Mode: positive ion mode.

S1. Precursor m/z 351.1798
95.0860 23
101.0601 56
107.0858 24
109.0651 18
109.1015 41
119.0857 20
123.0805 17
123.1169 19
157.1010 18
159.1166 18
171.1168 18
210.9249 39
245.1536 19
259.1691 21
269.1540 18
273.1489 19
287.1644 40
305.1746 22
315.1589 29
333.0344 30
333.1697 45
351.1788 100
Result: No annotation. Eluted at 7.1 min.

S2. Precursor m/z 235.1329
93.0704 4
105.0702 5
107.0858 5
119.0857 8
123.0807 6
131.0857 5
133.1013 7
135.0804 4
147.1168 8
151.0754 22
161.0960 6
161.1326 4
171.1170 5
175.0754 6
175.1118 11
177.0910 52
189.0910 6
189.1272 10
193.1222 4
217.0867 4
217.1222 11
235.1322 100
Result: The ion is C14H19O3+. (p = 1.00). Eluted at 7.2 min.
Peak formulas, by exact mass: m/z 93.0704 C7H9+; m/z 105.0702 C8H9+; m/z 107.0858 C8H11+; m/z 119.0857 C9H11+; m/z 131.0857 C10H11+; m/z 133.1013 C10H13+; m/z 135.0804 C9H11O+; m/z 147.1168 C11H15+; m/z 151.0754 C9H11O2+; m/z 161.0960 C11H13O+; m/z 161.1326 C12H17+; m/z 171.1170 C13H15+; m/z 175.0754 C11H11O2+; m/z 175.1118 C12H15O+; m/z 177.0910 C11H13O2+; m/z 189.0910 C12H13O2+; m/z 189.1272 C13H17O+; m/z 193.1222 C12H17O2+; m/z 217.1222 C14H17O2+; m/z 235.1322 C14H19O3+ (precursor)

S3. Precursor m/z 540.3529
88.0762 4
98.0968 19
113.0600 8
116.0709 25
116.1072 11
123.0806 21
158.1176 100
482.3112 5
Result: The ion is C29H50NO8+. Likely class: Organooxygen compounds. (p = 1.00). Eluted at 7.2 min.
Peak formulas, by exact mass: m/z 98.0968 C6H12N+; m/z 113.0600 C6H9O2+; m/z 116.0709 C5H10NO2+; m/z 116.1072 C6H14NO+; m/z 158.1176 C8H16NO2+; m/z 482.3112 C26H44NO7+

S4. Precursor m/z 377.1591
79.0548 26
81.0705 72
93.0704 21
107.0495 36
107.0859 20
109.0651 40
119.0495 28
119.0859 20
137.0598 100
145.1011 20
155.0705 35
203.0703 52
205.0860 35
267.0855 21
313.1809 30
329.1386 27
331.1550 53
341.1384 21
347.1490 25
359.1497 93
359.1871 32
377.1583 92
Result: The ion is C20H25O7+. (p = 1.00). Eluted at 7.3 min.
Peak formulas, by exact mass: m/z 79.0548 C6H7+; m/z 81.0705 C6H9+; m/z 93.0704 C7H9+; m/z 107.0495 C7H7O+; m/z 107.0859 C8H11+; m/z 109.0651 C7H9O+; m/z 119.0495 C8H7O+; m/z 119.0859 C9H11+; m/z 137.0598 C8H9O2+; m/z 145.1011 C11H13+; m/z 155.0705 C8H11O3+; m/z 203.0703 C12H11O3+; m/z 205.0860 C12H13O3+; m/z 329.1386 C19H21O5+; m/z 331.1550 C19H23O5+; m/z 341.1384 C20H21O5+; m/z 347.1490 C19H23O6+; m/z 359.1497 C20H23O6+; m/z 377.1583 C20H25O7+ (precursor)

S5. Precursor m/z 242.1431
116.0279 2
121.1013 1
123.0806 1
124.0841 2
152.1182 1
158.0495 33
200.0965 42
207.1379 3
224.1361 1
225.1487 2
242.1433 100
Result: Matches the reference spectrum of Prometryn. Formula C10H19N5S, ion [M+H]+, structure CSc1nc(NC(C)C)nc(NC(C)C)n1. No standard was run, so an isomer is possible. Compound class: Triazines. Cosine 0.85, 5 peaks. Eluted at 7.3 min.
Peak formulas, by exact mass: m/z 116.0279 C3H6N3S+; m/z 152.1182 C8H14N3+; m/z 200.0965 C7H14N5S+; m/z 242.1433 C10H20N5S+ (precursor)

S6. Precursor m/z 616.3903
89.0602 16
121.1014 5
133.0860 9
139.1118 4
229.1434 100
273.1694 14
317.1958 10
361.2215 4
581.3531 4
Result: Likely formula C28H54O13 ([M+NH4]+, ion C28H58NO13+). (p = 0.97). Eluted at 7.3 min.
Peak formulas, by exact mass: m/z 89.0602 C4H9O2+; m/z 133.0860 C6H13O3+; m/z 139.1118 C9H15O+; m/z 229.1434 C12H21O4+; m/z 317.1958 C16H29O6+; m/z 581.3531 C28H53O12+
Ranked candidates for C28H54O13 [M+NH4]+: O=C(CCCCCCCCC(=O)OCCOCCOCCOCCOCCO)OCCOCCOCCOCCO (in silico) (0.09); O=C(O)CCCCCCCCC(=O)OCCOCCOCCOCCOCCOCCOCCOCCOCCO (in silico) (0.07); something else (0.84)

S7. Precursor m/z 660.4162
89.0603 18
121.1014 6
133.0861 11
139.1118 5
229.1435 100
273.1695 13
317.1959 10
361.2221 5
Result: Likely formula C30H58O14 ([M+NH4]+, ion C30H62NO14+). (p = 0.99). Eluted at 7.4 min.
Peak formulas, by exact mass: m/z 89.0603 C4H9O2+; m/z 133.0861 C6H13O3+; m/z 139.1118 C9H15O+; m/z 229.1435 C12H21O4+; m/z 273.1695 C14H25O5+; m/z 317.1959 C16H29O6+; m/z 361.2221 C18H33O7+
Ranked candidates for C30H58O14 [M+NH4]+: O=C(CCCCCCCCC(=O)OCCOCCOCCOCCOCCO)OCCOCCOCCOCCOCCO (in silico) (0.11); O=C(O)CCCCCCCCC(=O)OCCOCCOCCOCCOCCOCCOCCOCCOCCOCCO (in silico) (0.05); something else (0.84)

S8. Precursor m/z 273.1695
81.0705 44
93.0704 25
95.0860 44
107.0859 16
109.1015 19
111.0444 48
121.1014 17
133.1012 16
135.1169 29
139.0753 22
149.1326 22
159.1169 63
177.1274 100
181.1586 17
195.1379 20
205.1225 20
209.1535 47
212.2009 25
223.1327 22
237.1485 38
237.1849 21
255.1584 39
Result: Likely formula C14H24O5 ([M+H]+, ion C14H25O5+). (p = 0.88). Eluted at 7.4 min.
Peak formulas, by exact mass: m/z 81.0705 C6H9+; m/z 93.0704 C7H9+; m/z 95.0860 C7H11+; m/z 107.0859 C8H11+; m/z 109.1015 C8H13+; m/z 111.0444 C6H7O2+; m/z 133.1012 C10H13+; m/z 135.1169 C10H15+; m/z 139.0753 C8H11O2+; m/z 149.1326 C11H17+; m/z 159.1169 C12H15+; m/z 177.1274 C12H17O+; m/z 181.1586 C12H21O+; m/z 195.1379 C12H19O2+; m/z 205.1225 C13H17O2+; m/z 209.1535 C13H21O2+; m/z 223.1327 C13H19O3+; m/z 237.1485 C14H21O3+

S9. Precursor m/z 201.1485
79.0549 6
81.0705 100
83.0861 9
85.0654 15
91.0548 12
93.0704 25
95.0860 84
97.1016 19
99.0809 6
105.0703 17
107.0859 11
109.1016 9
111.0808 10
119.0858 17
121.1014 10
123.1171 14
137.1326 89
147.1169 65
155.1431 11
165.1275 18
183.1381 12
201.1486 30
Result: Level 3: related to FA 12:2;O2, with -CO (-27.9949 Da). That gives C11H20O3 ([M+H]+). The formula is firmer than the structure. Eluted at 7.4 min.
Peak formulas, by exact mass: m/z 79.0549 C6H7+; m/z 81.0705 C6H9+; m/z 83.0861 C6H11+; m/z 85.0654 C5H9O+; m/z 91.0548 C7H7+; m/z 93.0704 C7H9+; m/z 95.0860 C7H11+; m/z 99.0809 C6H11O+; m/z 105.0703 C8H9+; m/z 107.0859 C8H11+; m/z 109.1016 C8H13+; m/z 119.0858 C9H11+; m/z 123.1171 C9H15+; m/z 137.1326 C10H17+; m/z 147.1169 C11H15+; m/z 155.1431 C10H19O+; m/z 165.1275 C11H17O+; m/z 183.1381 C11H19O2+; m/z 201.1486 C11H21O3+ (precursor)

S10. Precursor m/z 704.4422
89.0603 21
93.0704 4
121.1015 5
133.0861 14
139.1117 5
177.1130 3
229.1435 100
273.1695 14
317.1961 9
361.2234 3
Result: Likely formula C32H62O15 ([M+NH4]+, ion C32H66NO15+). (p = 0.92). Eluted at 7.4 min.
Peak formulas, by exact mass: m/z 89.0603 C4H9O2+; m/z 93.0704 C7H9+; m/z 133.0861 C6H13O3+; m/z 139.1117 C9H15O+; m/z 229.1435 C12H21O4+; m/z 273.1695 C14H25O5+; m/z 317.1961 C16H29O6+
Ranked candidates for C32H62O15 [M+NH4]+: O=C(O)CCCCCCCCC(=O)OCCOCCOCCOCCOCCOCCOCCOCCOCCOCCOCCO (in silico) (0.12); O=C(CCCCCCCCC(=O)OCCOCCOCCOCCOCCOCCO)OCCOCCOCCOCCOCCO (in silico) (0.04); something else (0.84)

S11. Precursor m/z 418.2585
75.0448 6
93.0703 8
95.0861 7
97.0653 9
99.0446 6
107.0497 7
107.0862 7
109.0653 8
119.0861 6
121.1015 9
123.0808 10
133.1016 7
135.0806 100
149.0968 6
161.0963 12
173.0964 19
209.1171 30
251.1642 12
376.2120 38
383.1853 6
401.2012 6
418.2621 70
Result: Likely formula C24H35NO5 ([M+H]+, ion C24H36NO5+). Likely class: Benzene and substituted derivatives. (p = 0.90). Eluted at 7.4 min.
Peak formulas, by exact mass: m/z 75.0448 C3H7O2+; m/z 93.0703 C7H9+; m/z 95.0861 C7H11+; m/z 97.0653 C6H9O+; m/z 99.0446 C5H7O2+; m/z 107.0497 C7H7O+; m/z 107.0862 C8H11+; m/z 109.0653 C7H9O+; m/z 119.0861 C9H11+; m/z 133.1016 C10H13+; m/z 135.0806 C9H11O+; m/z 149.0968 C10H13O+; m/z 161.0963 C11H13O+; m/z 173.0964 C12H13O+; m/z 209.1171 C12H17O3+; m/z 251.1642 C15H23O3+; m/z 376.2120 C21H30NO5+; m/z 418.2621 C24H36NO5+ (precursor)
Ranked candidates for C24H35NO5 [M+H]+: CC(C)OCC(O)COc1ccc(C(C)(C)c2ccc(OCC(O)CN)cc2)cc1 (in silico) (0.14); something else (0.86)

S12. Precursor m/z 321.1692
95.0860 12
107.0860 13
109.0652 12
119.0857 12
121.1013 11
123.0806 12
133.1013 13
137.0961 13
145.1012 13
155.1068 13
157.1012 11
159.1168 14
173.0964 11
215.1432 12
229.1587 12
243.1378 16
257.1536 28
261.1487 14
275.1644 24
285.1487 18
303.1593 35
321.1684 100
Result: No confident match or formula. Eluted at 7.5 min.

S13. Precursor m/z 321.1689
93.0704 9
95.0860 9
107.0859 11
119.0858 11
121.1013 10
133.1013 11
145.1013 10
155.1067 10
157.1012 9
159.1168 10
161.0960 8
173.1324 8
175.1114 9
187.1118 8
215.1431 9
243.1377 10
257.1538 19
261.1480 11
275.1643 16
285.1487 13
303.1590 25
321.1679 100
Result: No confident match or formula. Eluted at 7.6 min.

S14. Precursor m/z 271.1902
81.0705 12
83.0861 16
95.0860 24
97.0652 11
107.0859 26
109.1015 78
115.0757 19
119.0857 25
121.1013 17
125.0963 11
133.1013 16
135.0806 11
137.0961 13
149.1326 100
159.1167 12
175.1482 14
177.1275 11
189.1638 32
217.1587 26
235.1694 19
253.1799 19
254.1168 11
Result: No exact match. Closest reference: Verrucarol, CC1=CC2OC3CC(O)C(C)(C2(CO)CC1)C31CO1 ([M+H]+ 267.1591), shifted by +4.0313 (+H4). Likely C15H26O4, observed as [M+H]+. The link is tentative. Eluted at 7.7 min.
Peak formulas, by exact mass: m/z 81.0705 C6H9+; m/z 83.0861 C6H11+; m/z 95.0860 C7H11+; m/z 97.0652 C6H9O+; m/z 107.0859 C8H11+; m/z 109.1015 C8H13+; m/z 119.0857 C9H11+; m/z 125.0963 C8H13O+; m/z 133.1013 C10H13+; m/z 135.0806 C9H11O+; m/z 137.0961 C9H13O+; m/z 149.1326 C11H17+; m/z 159.1167 C12H15+; m/z 175.1482 C13H19+; m/z 177.1275 C12H17O+; m/z 189.1638 C14H21+; m/z 217.1587 C15H21O+; m/z 235.1694 C15H23O2+; m/z 253.1799 C15H25O3+

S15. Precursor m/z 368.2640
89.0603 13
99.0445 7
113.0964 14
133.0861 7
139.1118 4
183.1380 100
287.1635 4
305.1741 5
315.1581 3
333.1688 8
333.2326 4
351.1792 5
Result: Likely formula C17H34O7 ([M+NH4]+, ion C17H38NO7+). (p = 0.96). Eluted at 7.7 min.
Peak formulas, by exact mass: m/z 89.0603 C4H9O2+; m/z 99.0445 C5H7O2+; m/z 113.0964 C7H13O+; m/z 133.0861 C6H13O3+; m/z 183.1380 C11H19O2+

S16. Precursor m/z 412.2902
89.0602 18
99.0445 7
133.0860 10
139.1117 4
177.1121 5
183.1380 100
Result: Likely formula C19H38O8 ([M+NH4]+, ion C19H42NO8+). Likely class: Fatty Acyls. (p = 0.98). Eluted at 7.8 min.
Peak formulas, by exact mass: m/z 89.0602 C4H9O2+; m/z 99.0445 C5H7O2+; m/z 133.0860 C6H13O3+; m/z 139.1117 C9H15O+; m/z 177.1121 C8H17O4+; m/z 183.1380 C11H19O2+

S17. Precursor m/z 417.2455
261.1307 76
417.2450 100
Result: Likely formula C19H38O8 ([M+Na]+, ion C19H38NaO8+). Likely class: Fatty Acyls. Another ion of the same compound would help confirm this. (p = 0.92). Eluted at 7.8 min.
Peak formulas, by exact mass: m/z 261.1307 C10H22NaO6+; m/z 417.2450 C19H38NaO8+ (precursor)

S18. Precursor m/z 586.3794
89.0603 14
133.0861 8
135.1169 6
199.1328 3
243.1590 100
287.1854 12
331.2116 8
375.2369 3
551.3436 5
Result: Likely formula C27H52O12 ([M+NH4]+, ion C27H56NO12+). (p = 0.93). Eluted at 7.8 min.
Peak formulas, by exact mass: m/z 89.0603 C4H9O2+; m/z 133.0861 C6H13O3+; m/z 135.1169 C10H15+; m/z 243.1590 C13H23O4+; m/z 287.1854 C15H27O5+; m/z 551.3436 C27H51O11+
Ranked candidates for C27H52O12 [M+NH4]+: O=C(CCCCCCCCCC(=O)OCCOCCOCCOCCO)OCCOCCOCCOCCO (in silico) (0.15); something else (0.85)

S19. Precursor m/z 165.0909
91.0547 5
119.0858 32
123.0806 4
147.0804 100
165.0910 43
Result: The ion is C10H13O2+. (p = 1.00). Eluted at 7.9 min.
Peak formulas, by exact mass: m/z 91.0547 C7H7+; m/z 119.0858 C9H11+; m/z 147.0804 C10H11O+; m/z 165.0910 C10H13O2+ (precursor)

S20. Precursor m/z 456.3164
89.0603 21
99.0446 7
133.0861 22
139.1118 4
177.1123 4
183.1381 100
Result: Likely formula C21H42O9 ([M+NH4]+, ion C21H46NO9+). Likely class: Fatty Acyls. (p = 0.97). Eluted at 7.9 min.
Peak formulas, by exact mass: m/z 89.0603 C4H9O2+; m/z 99.0446 C5H7O2+; m/z 133.0861 C6H13O3+; m/z 177.1123 C8H17O4+; m/z 183.1381 C11H19O2+

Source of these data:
Source given for the study: environmental samples
MS platform: Q Exactive
Preparation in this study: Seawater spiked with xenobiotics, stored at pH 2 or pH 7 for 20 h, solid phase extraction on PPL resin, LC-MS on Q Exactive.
Setting: coastal seawater pier
Time: 20 h
Storage ph: 2
Treatment: xenobiotic mix spike
Dose: 100 ng
Material: seawater extracted on PPL resin
Dataset: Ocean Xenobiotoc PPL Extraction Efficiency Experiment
